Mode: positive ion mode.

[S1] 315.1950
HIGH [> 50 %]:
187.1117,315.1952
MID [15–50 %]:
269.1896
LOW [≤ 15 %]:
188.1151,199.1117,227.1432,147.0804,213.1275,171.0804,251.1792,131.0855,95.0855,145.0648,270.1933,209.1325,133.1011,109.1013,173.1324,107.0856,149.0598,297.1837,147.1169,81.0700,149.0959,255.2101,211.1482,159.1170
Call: [M+H]+ of 1,4a-dimethyl-9-oxo-7-propan-2-yl-3,4,10,10a-tetrahydro-2H-phenanthrene-1-carboxylic acid (C20H26O3); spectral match. CC(C)c1ccc2c(c1)C(=O)CC1C(C)(C(=O)O)CCCC21C. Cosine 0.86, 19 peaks. Eluted at 5.3 min.
Peak assignments: 315.1952 C20H27O3+ precursor | 269.1896 C19H25O+ | 251.1792 C19H23+ | 227.1432 C16H19O+ | 213.1275 C15H17O+ | 209.1325 C16H17+ | 199.1117 C14H15O+ | 187.1117 C13H15O+ | 173.1324 C13H17+ | 171.0804 C12H11O+ | 147.1169 C11H15+ | 147.0804 C10H11O+ | 145.0648 C10H9O+ | 131.0855 C10H11+ | 107.0856 C8H11+

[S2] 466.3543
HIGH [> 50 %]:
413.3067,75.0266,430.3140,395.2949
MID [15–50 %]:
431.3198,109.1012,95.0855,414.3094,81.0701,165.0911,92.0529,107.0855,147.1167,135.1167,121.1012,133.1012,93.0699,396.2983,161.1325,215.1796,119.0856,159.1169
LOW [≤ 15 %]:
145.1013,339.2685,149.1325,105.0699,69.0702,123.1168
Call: Ion C27H48NO5+, likely [M+NH4]+ of C27H44O5; structure open. Eluted at 5.0 min.
Candidates for C27H44O5 [M+NH4]+, with the chance of each: CC(C)CC1(O)CC(C)C2C1C(=O)C1C3C(O)C(O)C4CC(O)CCC4(C)C3CCC12C 11% | CC(CCC(O)C(C)C(=O)O)C1CCC2C3C(O)C=C4CC(O)CCC4(C)C3CCC12C 4% | C=CCC1C(O)C2C(CC(O)C3(C)C(C(C)CCC(=O)O)CCC23)C2(C)CCC(O)CC12 4% | something else 81%
Peak assignments: 413.3067 C27H41O3+ | 395.2949 C27H39O2+ | 339.2685 C24H35O+ | 215.1796 C16H23+ | 165.0911 C10H13O2+ | 161.1325 C12H17+ | 159.1169 C12H15+ | 149.1325 C11H17+ | 147.1167 C11H15+ | 145.1013 C11H13+ | 135.1167 C10H15+ | 133.1012 C10H13+ | 123.1168 C9H15+ | 119.0856 C9H11+ | 109.1012 C8H13+ | 107.0855 C8H11+ | 105.0699 C8H9+ | 95.0855 C7H11+ | 93.0699 C7H9+ | 81.0701 C6H9+ | 69.0702 C5H9+

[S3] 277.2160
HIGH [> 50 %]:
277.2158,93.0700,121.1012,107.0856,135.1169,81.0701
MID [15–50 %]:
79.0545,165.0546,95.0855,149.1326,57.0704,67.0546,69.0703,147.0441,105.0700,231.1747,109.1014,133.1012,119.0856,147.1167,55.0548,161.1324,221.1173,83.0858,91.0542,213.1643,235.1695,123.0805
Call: Composition C18H29O2+; not identified further. Eluted at 5.1 min.
Peak assignments: 277.2158 C18H29O2+ precursor | 235.1695 C15H23O2+ | 231.1747 C16H23O+ | 213.1643 C16H21+ | 161.1324 C12H17+ | 149.1326 C11H17+ | 147.1167 C11H15+ | 135.1169 C10H15+ | 133.1012 C10H13+ | 123.0805 C8H11O+ | 119.0856 C9H11+ | 109.1014 C8H13+ | 107.0856 C8H11+ | 105.0700 C8H9+ | 95.0855 C7H11+ | 93.0700 C7H9+ | 91.0542 C7H7+ | 83.0858 C6H11+ | 81.0701 C6H9+ | 79.0545 C6H7+ | 69.0703 C5H9+ | 67.0546 C5H7+ | 57.0704 C4H9+ | 55.0548 C4H7+

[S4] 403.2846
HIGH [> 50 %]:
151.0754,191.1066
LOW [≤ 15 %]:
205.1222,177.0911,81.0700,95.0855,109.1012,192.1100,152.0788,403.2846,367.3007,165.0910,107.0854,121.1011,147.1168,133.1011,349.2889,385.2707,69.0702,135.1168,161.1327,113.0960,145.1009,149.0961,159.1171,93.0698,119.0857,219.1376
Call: Composition C25H39O4+; not identified further. Eluted at 5.3 min.
Peak assignments: 403.2846 C25H39O4+ precursor | 219.1376 C14H19O2+ | 205.1222 C13H17O2+ | 191.1066 C12H15O2+ | 177.0911 C11H13O2+ | 165.0910 C10H13O2+ | 161.1327 C12H17+ | 159.1171 C12H15+ | 151.0754 C9H11O2+ | 149.0961 C10H13O+ | 147.1168 C11H15+ | 145.1009 C11H13+ | 135.1168 C10H15+ | 133.1011 C10H13+ | 119.0857 C9H11+ | 113.0960 C7H13O+ | 109.1012 C8H13+ | 107.0854 C8H11+ | 95.0855 C7H11+ | 93.0698 C7H9+ | 81.0700 C6H9+ | 69.0702 C5H9+

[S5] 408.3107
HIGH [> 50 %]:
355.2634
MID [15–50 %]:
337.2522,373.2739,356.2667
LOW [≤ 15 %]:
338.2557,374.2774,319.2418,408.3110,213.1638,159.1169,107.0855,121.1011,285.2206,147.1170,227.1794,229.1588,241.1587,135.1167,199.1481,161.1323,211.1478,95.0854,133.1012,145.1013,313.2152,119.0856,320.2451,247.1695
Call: Composition C24H42NO4+; not identified further. Eluted at 5.0 min.
Peak assignments: 408.3110 C24H42NO4+ precursor | 373.2739 C24H37O3+ | 355.2634 C24H35O2+ | 337.2522 C24H33O+ | 319.2418 C24H31+ | 213.1638 C16H21+

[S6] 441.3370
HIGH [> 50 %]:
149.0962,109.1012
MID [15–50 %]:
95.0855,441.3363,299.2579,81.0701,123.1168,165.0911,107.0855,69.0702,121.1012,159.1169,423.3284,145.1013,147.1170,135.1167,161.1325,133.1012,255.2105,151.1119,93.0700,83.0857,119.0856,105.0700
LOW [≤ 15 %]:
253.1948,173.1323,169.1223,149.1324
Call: Composition C29H45O3+; not identified further. Eluted at 4.9 min.
Peak assignments: 441.3363 C29H45O3+ precursor | 423.3284 C29H43O2+ | 299.2579 C18H35O3+ | 255.2105 C19H27+ | 253.1948 C19H25+ | 173.1323 C13H17+ | 169.1223 C10H17O2+ | 165.0911 C10H13O2+ | 161.1325 C12H17+ | 159.1169 C12H15+ | 151.1119 C10H15O+ | 149.1324 C11H17+ | 149.0962 C10H13O+ | 147.1170 C11H15+ | 145.1013 C11H13+ | 135.1167 C10H15+ | 133.1012 C10H13+ | 123.1168 C9H15+ | 119.0856 C9H11+ | 109.1012 C8H13+ | 107.0855 C8H11+ | 105.0700 C8H9+ | 95.0855 C7H11+ | 93.0700 C7H9+ | 83.0857 C6H11+ | 81.0701 C6H9+ | 69.0702 C5H9+

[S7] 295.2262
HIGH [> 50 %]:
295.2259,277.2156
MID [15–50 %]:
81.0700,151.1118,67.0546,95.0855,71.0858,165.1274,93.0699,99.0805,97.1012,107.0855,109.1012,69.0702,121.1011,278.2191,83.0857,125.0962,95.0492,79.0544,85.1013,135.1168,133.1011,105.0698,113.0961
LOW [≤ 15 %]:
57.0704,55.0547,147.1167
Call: Composition C18H31O3+; not identified further. Likely class: Fatty Acyls. Eluted at 5.1 min.
Peak assignments: 295.2259 C18H31O3+ precursor | 277.2156 C18H29O2+ | 165.1274 C11H17O+ | 151.1118 C10H15O+ | 147.1167 C11H15+ | 135.1168 C10H15+ | 133.1011 C10H13+ | 125.0962 C8H13O+ | 113.0961 C7H13O+ | 109.1012 C8H13+ | 107.0855 C8H11+ | 105.0698 C8H9+ | 99.0805 C6H11O+ | 97.1012 C7H13+ | 95.0855 C7H11+ | 95.0492 C6H7O+ | 93.0699 C7H9+ | 85.1013 C6H13+ | 83.0857 C6H11+ | 81.0700 C6H9+ | 79.0544 C6H7+ | 71.0858 C5H11+ | 69.0702 C5H9+ | 67.0546 C5H7+ | 57.0704 C4H9+ | 55.0547 C4H7+

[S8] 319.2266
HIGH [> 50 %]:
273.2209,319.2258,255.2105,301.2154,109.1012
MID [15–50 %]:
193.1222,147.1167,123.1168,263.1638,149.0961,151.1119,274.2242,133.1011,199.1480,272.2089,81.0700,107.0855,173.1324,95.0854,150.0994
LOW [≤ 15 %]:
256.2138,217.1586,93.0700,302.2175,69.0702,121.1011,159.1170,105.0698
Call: Composition C20H31O3+; not identified further. Likely class: Prenol lipids. Eluted at 5.3 min.
Peak assignments: 319.2258 C20H31O3+ precursor | 301.2154 C20H29O2+ | 273.2209 C19H29O+ | 263.1638 C16H23O3+ | 255.2105 C19H27+ | 217.1586 C15H21O+ | 199.1480 C15H19+ | 193.1222 C12H17O2+ | 173.1324 C13H17+ | 159.1170 C12H15+ | 151.1119 C10H15O+ | 149.0961 C10H13O+ | 147.1167 C11H15+ | 133.1011 C10H13+ | 123.1168 C9H15+ | 109.1012 C8H13+ | 107.0855 C8H11+ | 105.0698 C8H9+ | 95.0854 C7H11+ | 93.0700 C7H9+ | 81.0700 C6H9+ | 69.0702 C5H9+

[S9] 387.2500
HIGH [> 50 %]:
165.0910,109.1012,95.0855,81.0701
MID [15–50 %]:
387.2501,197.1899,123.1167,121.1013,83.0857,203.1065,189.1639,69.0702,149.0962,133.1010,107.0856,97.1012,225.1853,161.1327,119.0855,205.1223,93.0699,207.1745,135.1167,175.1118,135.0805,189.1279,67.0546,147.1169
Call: Composition C24H35O4+; not identified further. Eluted at 5.2 min.
Candidates for C24H34O4 [M+H]+, with the chance of each: 9'-Carboxy-alpha-tocotrienol, CC(=CCCC1(C)CCc2c(C)c(O)c(C)c(C)c2O1)CCC=C(C)C(=O)O 10% | CC(=CCCC1(C)CCc2cc(O)cc(C)c2O1)CCC=C(C)CCC(=O)O 3% | something else 87%
Peak assignments: 387.2501 C24H35O4+ precursor | 225.1853 C14H25O2+ | 207.1745 C14H23O+ | 205.1223 C13H17O2+ | 203.1065 C13H15O2+ | 197.1899 C13H25O+ | 189.1639 C14H21+ | 189.1279 C13H17O+ | 175.1118 C12H15O+ | 165.0910 C10H13O2+ | 161.1327 C12H17+ | 149.0962 C10H13O+ | 147.1169 C11H15+ | 135.1167 C10H15+ | 135.0805 C9H11O+ | 133.1010 C10H13+ | 123.1167 C9H15+ | 119.0855 C9H11+ | 109.1012 C8H13+ | 107.0856 C8H11+ | 97.1012 C7H13+ | 95.0855 C7H11+ | 93.0699 C7H9+ | 83.0857 C6H11+ | 81.0701 C6H9+ | 69.0702 C5H9+ | 67.0546 C5H7+

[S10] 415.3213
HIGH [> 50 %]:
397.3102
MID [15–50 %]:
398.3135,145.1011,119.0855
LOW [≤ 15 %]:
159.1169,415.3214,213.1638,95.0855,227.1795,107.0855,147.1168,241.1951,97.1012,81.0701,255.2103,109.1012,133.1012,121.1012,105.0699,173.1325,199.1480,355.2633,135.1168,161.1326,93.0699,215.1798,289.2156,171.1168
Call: Composition C27H43O3+; not identified further. Eluted at 5.0 min.
Peak assignments: 415.3214 C27H43O3+ precursor | 397.3102 C27H41O2+ | 355.2633 C24H35O2+ | 289.2156 C19H29O2+ | 255.2103 C19H27+ | 241.1951 C18H25+ | 227.1795 C17H23+ | 215.1798 C16H23+ | 213.1638 C16H21+ | 199.1480 C15H19+ | 173.1325 C13H17+ | 171.1168 C13H15+ | 161.1326 C12H17+ | 159.1169 C12H15+ | 147.1168 C11H15+ | 145.1011 C11H13+ | 135.1168 C10H15+ | 133.1012 C10H13+ | 119.0855 C9H11+ | 109.1012 C8H13+ | 107.0855 C8H11+ | 105.0699 C8H9+ | 97.1012 C7H13+ | 95.0855 C7H11+ | 93.0699 C7H9+ | 81.0701 C6H9+

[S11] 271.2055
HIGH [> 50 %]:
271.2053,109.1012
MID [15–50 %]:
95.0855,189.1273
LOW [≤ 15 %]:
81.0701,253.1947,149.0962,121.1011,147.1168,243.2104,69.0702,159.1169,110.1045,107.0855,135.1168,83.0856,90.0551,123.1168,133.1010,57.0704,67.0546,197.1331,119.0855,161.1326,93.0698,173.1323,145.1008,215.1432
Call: Composition C19H27O+; not identified further. Eluted at 5.1 min.
Peak assignments: 271.2053 C19H27O+ precursor | 253.1947 C19H25+ | 243.2104 C18H27+ | 215.1432 C15H19O+ | 197.1331 C15H17+ | 189.1273 C13H17O+ | 173.1323 C13H17+ | 161.1326 C12H17+ | 159.1169 C12H15+ | 149.0962 C10H13O+ | 147.1168 C11H15+ | 145.1008 C11H13+ | 135.1168 C10H15+ | 133.1010 C10H13+ | 123.1168 C9H15+ | 119.0855 C9H11+ | 109.1012 C8H13+ | 107.0855 C8H11+ | 95.0855 C7H11+ | 93.0698 C7H9+ | 83.0856 C6H11+ | 81.0701 C6H9+ | 69.0702 C5H9+ | 67.0546 C5H7+ | 57.0704 C4H9+

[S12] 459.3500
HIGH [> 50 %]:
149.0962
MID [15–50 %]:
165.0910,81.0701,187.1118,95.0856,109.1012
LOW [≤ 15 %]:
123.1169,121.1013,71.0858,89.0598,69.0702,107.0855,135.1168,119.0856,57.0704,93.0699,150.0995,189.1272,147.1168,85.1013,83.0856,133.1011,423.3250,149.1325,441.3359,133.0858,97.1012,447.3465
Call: Composition C29H47O4+; not identified further. Likely class: Prenol lipids. Eluted at 5.3 min.
Peak assignments: 441.3359 C29H45O3+ | 423.3250 C29H43O2+ | 189.1272 C13H17O+ | 187.1118 C13H15O+ | 165.0910 C10H13O2+ | 149.1325 C11H17+ | 149.0962 C10H13O+ | 147.1168 C11H15+ | 135.1168 C10H15+ | 133.1011 C10H13+ | 123.1169 C9H15+ | 119.0856 C9H11+ | 109.1012 C8H13+ | 107.0855 C8H11+ | 97.1012 C7H13+ | 95.0856 C7H11+ | 93.0699 C7H9+ | 85.1013 C6H13+ | 83.0856 C6H11+ | 81.0701 C6H9+ | 71.0858 C5H11+ | 69.0702 C5H9+ | 57.0704 C4H9+

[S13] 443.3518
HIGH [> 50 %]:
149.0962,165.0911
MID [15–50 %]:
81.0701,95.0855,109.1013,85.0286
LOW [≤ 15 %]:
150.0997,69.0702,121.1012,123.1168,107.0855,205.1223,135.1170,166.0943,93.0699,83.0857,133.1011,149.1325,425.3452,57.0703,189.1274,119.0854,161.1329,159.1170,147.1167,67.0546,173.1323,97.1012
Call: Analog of 11-oxo-alpha-amyrin (CC1CCC2(C)CCC3(C)C(=CC(=O)C4C5(C)CCC(O)C(C)(C)C5CCC43C)C2C1C); mass difference +1.9793, +O -CH2. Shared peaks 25, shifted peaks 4. So [M+H]+ of C29H46O3. Treat the relationship as a lead only. Eluted at 5.3 min.
Peak assignments: 189.1274 C13H17O+ | 173.1323 C13H17+ | 165.0911 C10H13O2+ | 161.1329 C12H17+ | 159.1170 C12H15+ | 149.1325 C11H17+ | 149.0962 C10H13O+ | 147.1167 C11H15+ | 135.1170 C10H15+ | 133.1011 C10H13+ | 123.1168 C9H15+ | 119.0854 C9H11+ | 109.1013 C8H13+ | 107.0855 C8H11+ | 95.0855 C7H11+ | 93.0699 C7H9+ | 85.0286 C4H5O2+ | 83.0857 C6H11+ | 81.0701 C6H9+ | 69.0702 C5H9+ | 67.0546 C5H7+ | 57.0703 C4H9+

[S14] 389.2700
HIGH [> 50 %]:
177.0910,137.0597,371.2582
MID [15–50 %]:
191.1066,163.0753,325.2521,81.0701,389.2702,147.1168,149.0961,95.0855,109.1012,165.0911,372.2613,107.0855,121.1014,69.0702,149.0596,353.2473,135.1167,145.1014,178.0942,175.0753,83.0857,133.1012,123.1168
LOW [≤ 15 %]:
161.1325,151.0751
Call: Composition C24H37O4+; not identified further. Eluted at 5.1 min.
Peak assignments: 389.2702 C24H37O4+ precursor | 371.2582 C24H35O3+ | 353.2473 C24H33O2+ | 325.2521 C23H33O+ | 191.1066 C12H15O2+ | 177.0910 C11H13O2+ | 175.0753 C11H11O2+ | 165.0911 C10H13O2+ | 163.0753 C10H11O2+ | 161.1325 C12H17+ | 151.0751 C9H11O2+ | 149.0961 C10H13O+ | 149.0596 C9H9O2+ | 147.1168 C11H15+ | 145.1014 C11H13+ | 137.0597 C8H9O2+ | 135.1167 C10H15+ | 133.1012 C10H13+ | 123.1168 C9H15+ | 109.1012 C8H13+ | 107.0855 C8H11+ | 95.0855 C7H11+ | 83.0857 C6H11+ | 81.0701 C6H9+ | 69.0702 C5H9+

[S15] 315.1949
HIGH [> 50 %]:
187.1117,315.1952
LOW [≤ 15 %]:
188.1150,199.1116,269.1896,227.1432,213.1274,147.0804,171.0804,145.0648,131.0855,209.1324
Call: 1,4a-dimethyl-9-oxo-7-propan-2-yl-3,4,10,10a-tetrahydro-2H-phenanthrene-1-carboxylic acid, C20H26O3, [M+H]+, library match (level 2). SMILES CC(C)c1ccc2c(c1)C(=O)CC1C(C)(C(=O)O)CCCC21C. Eluted at 5.1 min.
Peak assignments: 315.1952 C20H27O3+ precursor | 269.1896 C19H25O+ | 227.1432 C16H19O+ | 213.1274 C15H17O+ | 209.1324 C16H17+ | 199.1116 C14H15O+ | 187.1117 C13H15O+ | 171.0804 C12H11O+ | 147.0804 C10H11O+ | 145.0648 C10H9O+ | 131.0855 C10H11+

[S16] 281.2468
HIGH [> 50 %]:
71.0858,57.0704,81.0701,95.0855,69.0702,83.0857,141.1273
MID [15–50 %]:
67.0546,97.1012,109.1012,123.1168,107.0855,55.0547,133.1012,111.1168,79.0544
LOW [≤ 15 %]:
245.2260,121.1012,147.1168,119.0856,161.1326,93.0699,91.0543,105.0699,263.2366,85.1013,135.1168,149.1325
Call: Composition C18H33O2+; not identified further. Eluted at 5.5 min.
Peak assignments: 263.2366 C18H31O+ | 245.2260 C18H29+ | 149.1325 C11H17+ | 147.1168 C11H15+ | 141.1273 C9H17O+ | 135.1168 C10H15+ | 133.1012 C10H13+ | 123.1168 C9H15+ | 119.0856 C9H11+ | 111.1168 C8H15+ | 109.1012 C8H13+ | 107.0855 C8H11+ | 105.0699 C8H9+ | 97.1012 C7H13+ | 95.0855 C7H11+ | 93.0699 C7H9+ | 91.0543 C7H7+ | 85.1013 C6H13+ | 83.0857 C6H11+ | 81.0701 C6H9+ | 79.0544 C6H7+ | 71.0858 C5H11+ | 69.0702 C5H9+ | 67.0546 C5H7+ | 57.0704 C4H9+ | 55.0547 C4H7+

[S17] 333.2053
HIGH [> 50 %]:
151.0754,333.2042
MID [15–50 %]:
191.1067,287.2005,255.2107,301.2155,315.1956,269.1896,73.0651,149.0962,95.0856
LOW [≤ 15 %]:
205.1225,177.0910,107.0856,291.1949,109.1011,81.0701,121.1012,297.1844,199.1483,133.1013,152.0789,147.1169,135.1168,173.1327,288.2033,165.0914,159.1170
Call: Composition C20H29O4+; not identified further. Eluted at 4.9 min.
Peak assignments: 333.2042 C20H29O4+ precursor | 315.1956 C20H27O3+ | 297.1844 C20H25O2+ | 291.1949 C18H27O3+ | 287.2005 C19H27O2+ | 269.1896 C19H25O+ | 255.2107 C19H27+ | 205.1225 C13H17O2+ | 199.1483 C15H19+ | 191.1067 C12H15O2+ | 177.0910 C11H13O2+ | 173.1327 C13H17+ | 165.0914 C10H13O2+ | 159.1170 C12H15+ | 151.0754 C9H11O2+ | 149.0962 C10H13O+ | 147.1169 C11H15+ | 135.1168 C10H15+ | 133.1013 C10H13+ | 109.1011 C8H13+ | 107.0856 C8H11+ | 95.0856 C7H11+ | 81.0701 C6H9+ | 73.0651 C4H9O+

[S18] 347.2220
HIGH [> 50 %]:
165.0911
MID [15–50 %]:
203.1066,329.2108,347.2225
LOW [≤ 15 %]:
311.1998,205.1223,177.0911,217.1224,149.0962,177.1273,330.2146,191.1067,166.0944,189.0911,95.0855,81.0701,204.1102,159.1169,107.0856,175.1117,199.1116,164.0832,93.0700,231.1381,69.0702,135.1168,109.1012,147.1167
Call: Composition C21H31O4+; not identified further. Eluted at 5.1 min.
Peak assignments: 347.2225 C21H31O4+ precursor | 329.2108 C21H29O3+ | 311.1998 C21H27O2+ | 231.1381 C15H19O2+ | 217.1224 C14H17O2+ | 205.1223 C13H17O2+ | 203.1066 C13H15O2+ | 199.1116 C14H15O+ | 191.1067 C12H15O2+ | 189.0911 C12H13O2+ | 177.1273 C12H17O+ | 177.0911 C11H13O2+ | 175.1117 C12H15O+ | 165.0911 C10H13O2+ | 159.1169 C12H15+ | 149.0962 C10H13O+ | 147.1167 C11H15+ | 135.1168 C10H15+ | 109.1012 C8H13+ | 107.0856 C8H11+ | 95.0855 C7H11+ | 93.0700 C7H9+ | 81.0701 C6H9+ | 69.0702 C5H9+

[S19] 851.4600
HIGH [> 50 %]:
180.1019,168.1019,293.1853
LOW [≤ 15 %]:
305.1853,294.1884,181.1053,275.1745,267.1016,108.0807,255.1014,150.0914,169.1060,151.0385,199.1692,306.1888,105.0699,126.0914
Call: Unassigned. Eluted at 5.0 min.

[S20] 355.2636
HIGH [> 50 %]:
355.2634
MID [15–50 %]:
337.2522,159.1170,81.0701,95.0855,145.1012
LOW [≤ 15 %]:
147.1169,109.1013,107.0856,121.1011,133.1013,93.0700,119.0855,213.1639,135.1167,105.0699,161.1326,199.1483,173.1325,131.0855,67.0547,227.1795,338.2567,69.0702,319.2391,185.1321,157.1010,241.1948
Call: Composition C24H35O2+; not identified further. Eluted at 4.9 min.
Peak assignments: 355.2634 C24H35O2+ precursor | 337.2522 C24H33O+ | 241.1948 C18H25+ | 227.1795 C17H23+ | 213.1639 C16H21+ | 199.1483 C15H19+ | 185.1321 C14H17+ | 173.1325 C13H17+ | 161.1326 C12H17+ | 159.1170 C12H15+ | 157.1010 C12H13+ | 147.1169 C11H15+ | 145.1012 C11H13+ | 135.1167 C10H15+ | 133.1013 C10H13+ | 131.0855 C10H11+ | 119.0855 C9H11+ | 109.1013 C8H13+ | 107.0856 C8H11+ | 105.0699 C8H9+ | 95.0855 C7H11+ | 93.0700 C7H9+ | 81.0701 C6H9+ | 69.0702 C5H9+ | 67.0547 C5H7+

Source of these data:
Species: Rattus norvegicus
Acquired on: Q Exactive
Material: feces
Dataset: ONR RatStudy
